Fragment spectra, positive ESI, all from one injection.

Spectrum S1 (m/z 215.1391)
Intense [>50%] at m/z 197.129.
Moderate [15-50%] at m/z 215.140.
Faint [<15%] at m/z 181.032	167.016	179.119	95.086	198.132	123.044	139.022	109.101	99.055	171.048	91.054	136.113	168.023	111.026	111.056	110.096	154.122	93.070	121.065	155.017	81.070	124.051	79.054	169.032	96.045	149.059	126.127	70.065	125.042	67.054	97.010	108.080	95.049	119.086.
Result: Formula C10H18N2O3, ion [M+H]+. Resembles Dethiobiotin (C(CCCC1NC(=O)NC1C)CC(=O)O) but not peak for peak; possibly an isomer. tR 4.4 min.
Annotated peaks: 67.054 C5H7+; 70.065 C4H8N+; 81.070 C6H9+; 93.070 C7H9+; 95.086 C7H11+; 96.045 C5H6NO+; 99.055 C4H7N2O+; 109.101 C8H13+; 110.096 C7H12N+; 111.056 C5H7N2O+; 119.086 C9H11+ (loss of CH8N2O3); 126.127 C8H16N+ (loss of C2H3NO3); 136.113 C9H14N+ (loss of CH5NO3); 154.122 C9H16NO+ (loss of CH3NO2); 179.119 C10H15N2O+ (loss of 2 H2O); 197.129 C10H17N2O2+ (loss of H2O); 215.140 precursor

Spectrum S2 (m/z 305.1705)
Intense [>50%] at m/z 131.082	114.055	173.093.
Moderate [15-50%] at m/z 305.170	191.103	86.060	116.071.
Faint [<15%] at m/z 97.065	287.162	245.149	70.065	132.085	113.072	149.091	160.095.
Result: Likely formula C13H24N2O6 ([M+H]+, ion C13H25N2O6+). tR 3.5 min.
Annotated peaks: 70.065 C4H8N+; 86.060 C4H8NO+; 97.065 C6H9O+; 114.055 C5H8NO2+; 116.071 C5H10NO2+; 149.091 C5H13N2O3+; 160.095 C7H14NO3+; 173.093 C7H13N2O3+; 191.103 C7H15N2O4+; 245.149 C11H21N2O4+ (loss of C2H4O2); 287.162 C13H23N2O5+ (loss of H2O); 305.170 precursor

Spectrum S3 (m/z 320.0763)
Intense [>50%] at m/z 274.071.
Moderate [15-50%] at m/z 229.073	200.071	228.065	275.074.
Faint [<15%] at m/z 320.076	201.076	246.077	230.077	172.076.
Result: Likely formula C15H13NO7 ([M+H]+, ion C15H14NO7+). tR 4.9 min.
Annotated peaks: 200.071 C12H10NO2+; 228.065 C13H10NO3+ (loss of C2H4O4); 246.077 C13H12NO4+ (loss of C2H2O3); 274.071 C14H12NO5+ (loss of CH2O2); 320.076 precursor

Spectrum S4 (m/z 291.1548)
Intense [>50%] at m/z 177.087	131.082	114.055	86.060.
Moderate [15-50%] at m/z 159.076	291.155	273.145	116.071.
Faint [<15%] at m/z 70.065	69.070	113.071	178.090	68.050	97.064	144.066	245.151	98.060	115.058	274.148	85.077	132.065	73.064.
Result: Likely formula C12H22N2O6 ([M+H]+, ion C12H23N2O6+). Class: Carboxylic acids and derivatives. tR 3.1 min.
Annotated peaks: 68.050 C4H6N+; 69.070 C5H9+; 70.065 C4H8N+; 86.060 C4H8NO+; 97.064 C6H9O+; 98.060 C5H8NO+; 113.071 C5H9N2O+; 114.055 C5H8NO2+; 116.071 C5H10NO2+; 144.066 C6H10NO3+; 159.076 C6H11N2O3+; 177.087 C6H13N2O4+; 245.151 C11H21N2O4+ (loss of CH2O2); 273.145 C12H21N2O5+ (loss of H2O); 291.155 precursor

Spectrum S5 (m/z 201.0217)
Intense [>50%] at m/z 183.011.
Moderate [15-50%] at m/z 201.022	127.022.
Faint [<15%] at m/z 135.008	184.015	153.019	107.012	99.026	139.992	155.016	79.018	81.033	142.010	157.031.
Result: Likely formula C8H8O4S ([M+H]+, ion C8H9O4S+). Class: Benzene and substituted derivatives. tR 4.9 min.
Annotated peaks: 79.018 C5H3O+; 81.033 C5H5O+; 99.026 C5H7S+; 127.022 C6H7OS+ (loss of C2H2O3); 153.019 C7H5O4+ (loss of CH4S); 155.016 C7H7O2S+ (loss of CH2O2); 183.011 C8H7O3S+ (loss of H2O); 201.022 precursor
Ranked candidates for C8H8O4S [M+H]+: 0.07 CSc1cc(O)c(C(=O)O)cc1O (in silico); 0.03 CSc1ccc(C(=O)O)c(O)c1O (in silico); 0.03 CSc1cc(O)c(O)c(C(=O)O)c1 (in silico); 0.87 other

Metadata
Source: Burkholderia cenocepacia
MS platform: impact II
Medium: M9 minimal medium
Genotype: hmgA mutant (pyomelanin-producing)
Method: positive mode, impact II
Strain: K56-2
Project: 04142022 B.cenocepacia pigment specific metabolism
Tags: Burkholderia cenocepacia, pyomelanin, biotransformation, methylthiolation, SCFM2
